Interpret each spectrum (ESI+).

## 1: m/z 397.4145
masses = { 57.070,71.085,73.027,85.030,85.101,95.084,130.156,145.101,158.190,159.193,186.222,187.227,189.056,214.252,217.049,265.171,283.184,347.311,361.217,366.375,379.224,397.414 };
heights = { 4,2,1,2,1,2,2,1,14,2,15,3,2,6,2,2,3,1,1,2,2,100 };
assignment = ["C4H9+","C5H11+","","","C6H13+","C7H11+","","","C10H24N+","","C12H28N+","","","C14H32N+","","","","","","","","C25H53N2O+ precursor"]
Likely formula C25H52N2O ([M+H]+, ion C25H53N2O+). Class: Organic carbonic acids and derivatives. Observed at 15.5 min.
Chance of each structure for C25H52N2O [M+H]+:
  1-decyl-3-tetradecylurea, CCCCCCCCCCCCCCNC(=O)NCCCCCCCCCC, p=30%
  1,3-didodecylurea, CCCCCCCCCCCCNC(=O)NCCCCCCCCCCCC, p=26%
  not listed, p=44%

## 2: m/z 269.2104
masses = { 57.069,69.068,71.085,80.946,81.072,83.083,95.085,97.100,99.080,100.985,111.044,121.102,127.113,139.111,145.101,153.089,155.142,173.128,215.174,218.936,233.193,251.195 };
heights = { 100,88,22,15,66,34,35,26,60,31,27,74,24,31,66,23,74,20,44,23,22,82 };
assignment = ["C4H9+","","C5H11+","","","","C7H11+","C7H13+","C6H11O+","","C6H7O2+","C9H13+","","C9H15O+","C11H13+","C9H13O2+","C10H19O+","","","","",""]
The ion is C16H29O3+. Observed at 15.7 min.

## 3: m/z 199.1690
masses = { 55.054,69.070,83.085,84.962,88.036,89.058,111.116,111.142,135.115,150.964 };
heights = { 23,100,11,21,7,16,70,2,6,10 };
assignment = ["C4H7+","C5H9+","C6H11+","","","","C8H15+ (loss of C4H8O2)","","",""]
The ion is C12H23O2+. Observed at 16.4 min.
Chance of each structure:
  CC(C)C(=O)OCC(C)(C)C(O)C(C)C as [M+H-H2O]+, p=16%
  (1-hydroxy-2,2,4-trimethylpentan-3-yl) 2-methylpropanoate, CC(C)C(=O)OC(C(C)C)C(C)(C)CO as [M+H-H2O]+, p=7%
  [(Z)-oct-5-enyl] 2-methylpropanoate, CCC=CCCCCOC(=O)C(C)C as [M+H]+, p=4%
  not listed, p=73%

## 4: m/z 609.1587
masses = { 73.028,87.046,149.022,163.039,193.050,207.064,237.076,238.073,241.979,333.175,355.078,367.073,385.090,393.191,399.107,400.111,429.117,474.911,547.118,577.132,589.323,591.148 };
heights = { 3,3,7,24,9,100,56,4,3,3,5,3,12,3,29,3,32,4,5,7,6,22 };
assignment = ["","","C8H5O3+","C9H7O3+","","C11H11O4+","C12H13O5+","","","","C19H15O7+","","C20H17O8+","","C21H19O8+","","C22H21O9+","","C29H23O11+ (loss of C2H6O2)","C30H25O12+ (loss of CH4O)","","C31H27O12+ (loss of H2O)"]
Likely formula C31H28O13 ([M+H]+, ion C31H29O13+). Observed at 15.5 min.

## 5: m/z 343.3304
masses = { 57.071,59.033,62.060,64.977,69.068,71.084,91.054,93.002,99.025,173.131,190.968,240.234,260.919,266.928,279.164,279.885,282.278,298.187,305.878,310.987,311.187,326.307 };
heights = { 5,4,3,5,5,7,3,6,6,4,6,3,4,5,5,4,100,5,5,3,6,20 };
assignment = ["","","","","C5H9+","C5H11+","","","","","","","","","","","C18H36NO+ (loss of C2H7NO)","","","","",""]
The ion is C20H43N2O2+. Observed at 16.0 min.

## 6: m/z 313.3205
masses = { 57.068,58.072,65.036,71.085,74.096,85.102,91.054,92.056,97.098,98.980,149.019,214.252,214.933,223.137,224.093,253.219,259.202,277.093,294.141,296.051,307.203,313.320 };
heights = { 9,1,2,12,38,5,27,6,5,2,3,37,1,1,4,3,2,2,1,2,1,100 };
assignment = ["C4H9+","","","C5H11+","C4H12N+","","C7H7+","","","","","C14H32N+ (loss of C5H9NO)","","","","","","","","","","C19H41N2O+ precursor"]
Likely formula C19H40N2O ([M+H]+, ion C19H41N2O+). Class: Organic carbonic acids and derivatives. Observed at 16.3 min.
Chance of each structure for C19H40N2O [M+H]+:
  1-butyl-3-tetradecylurea, CCCCCCCCCCCCCCNC(=O)NCCCC, p=30%
  not listed, p=70%

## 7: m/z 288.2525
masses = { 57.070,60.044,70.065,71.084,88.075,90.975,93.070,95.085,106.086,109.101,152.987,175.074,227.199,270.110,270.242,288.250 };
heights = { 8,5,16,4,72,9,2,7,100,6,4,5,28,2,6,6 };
assignment = ["C4H9+","","C4H8N+","C5H11+","C4H10NO+","","","C7H11+","C4H12NO2+","C8H13+","","","C14H27O2+ (loss of C2H7NO)","","C16H32NO2+ (loss of H2O)","C16H34NO3+ precursor"]
Lauryl diethanolamide, C16H33NO3, [M+H]+, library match (level 2). SMILES C(CCCCCCCC)CCC(=O)N(CCO)CCO Chain isomers are possible. Class: Lipids and lipid-like molecules > Fatty Acyls. Observed at 15.6 min.

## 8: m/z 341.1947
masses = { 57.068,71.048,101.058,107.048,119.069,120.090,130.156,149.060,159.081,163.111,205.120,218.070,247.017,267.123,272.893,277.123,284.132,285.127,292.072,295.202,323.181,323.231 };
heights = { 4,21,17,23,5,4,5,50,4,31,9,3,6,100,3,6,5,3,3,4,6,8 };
assignment = ["","C4H7O+","C5H9O2+","C7H7O+","C5H11O3+","","","","","C11H15O+","C13H17O2+","","","C14H19O5+ (loss of C4H10O)","","","","","","","",""]
Likely formula C18H28O6 ([M+H]+, ion C18H29O6+). Class: Benzene and substituted derivatives. Observed at 14.5 min.
Chance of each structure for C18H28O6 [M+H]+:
  CC(C)(C)c1cc(CCC(=O)OCC(CO)(CO)CO)ccc1O (in silico), p=21%
  not listed, p=79%

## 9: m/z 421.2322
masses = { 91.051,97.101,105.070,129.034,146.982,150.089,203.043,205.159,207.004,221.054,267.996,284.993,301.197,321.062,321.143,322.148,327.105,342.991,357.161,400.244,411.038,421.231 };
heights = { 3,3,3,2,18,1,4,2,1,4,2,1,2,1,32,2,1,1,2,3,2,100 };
assignment = ["","","","","C2H5NaO4P+","","C6H13NaO4P+","","","","","","","","C12H27NaO6P+","","","","","","","C18H39NaO7P+ precursor"]
Tentative: Tri(butoxyethyl)phosphate (C18H39O7P, [M+Na]+), C(CC)COCCOP(=O)(OCCOCCCC)OCCOCCCC, or a close isomer. Class: Organic acids and derivatives / Organic phosphoric acids and derivatives. Observed at 16.1 min.

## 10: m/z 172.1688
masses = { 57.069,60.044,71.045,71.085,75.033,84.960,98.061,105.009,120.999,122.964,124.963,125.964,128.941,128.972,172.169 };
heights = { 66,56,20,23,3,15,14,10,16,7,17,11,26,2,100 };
assignment = ["C4H9+","C2H6NO+","","C5H11+","","","","","","","","","","","C10H22NO+ precursor"]
Likely formula C10H21NO ([M+H]+, ion C10H22NO+). Observed at 14.0 min.
Chance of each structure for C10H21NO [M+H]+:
  WS-23, CNC(=O)C(C)(C(C)C)C(C)C, p=32%
  N-octylacetamide, CCCCCCCCNC(C)=O, p=4%
  not listed, p=64%

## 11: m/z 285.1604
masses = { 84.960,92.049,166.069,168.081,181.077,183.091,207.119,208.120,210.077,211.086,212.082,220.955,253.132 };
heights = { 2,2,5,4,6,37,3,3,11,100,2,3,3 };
assignment = ["","","","C12H10N+","","C12H11N2+","","","C13H10N2O+•","C13H11N2O+ (loss of C4H10O)","","",""]
Likely formula C17H20N2O2 ([M+H]+, ion C17H21N2O2+). Observed at 14.6 min.

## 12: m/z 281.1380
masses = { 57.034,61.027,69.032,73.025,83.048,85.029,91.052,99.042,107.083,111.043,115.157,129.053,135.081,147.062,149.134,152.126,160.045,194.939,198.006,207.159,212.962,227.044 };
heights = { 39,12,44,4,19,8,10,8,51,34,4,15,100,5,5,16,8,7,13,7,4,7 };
assignment = ["C3H5O+","C2H5O2+","C4H5O+","","C5H7O+","C4H5O2+","","","","C6H7O2+","","C6H9O3+","C9H11O+","","","","","","","","",""]
The ion is C15H21O5+. Observed at 14.4 min.
Chance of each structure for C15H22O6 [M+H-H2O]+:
  Cc1ccc(C2OC(CO)C(O)C(C(O)CO)O2)cc1C, p=18%
  Cc1ccc(C2OCC(O)C(C(O)C(O)CO)O2)cc1C, p=8%
  not listed, p=74%

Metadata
Source: Mus musculus
MS platform: 6545 Q-TOF LC/MS
Sample: latitude and longitude as deposited: 40.00 N, 83.02 W; treatment: ARDS, LPS; extract: chloroform-methanol-water (1:3:1); material: bronchoalveolar lavage fluid; health: ARDS
Project: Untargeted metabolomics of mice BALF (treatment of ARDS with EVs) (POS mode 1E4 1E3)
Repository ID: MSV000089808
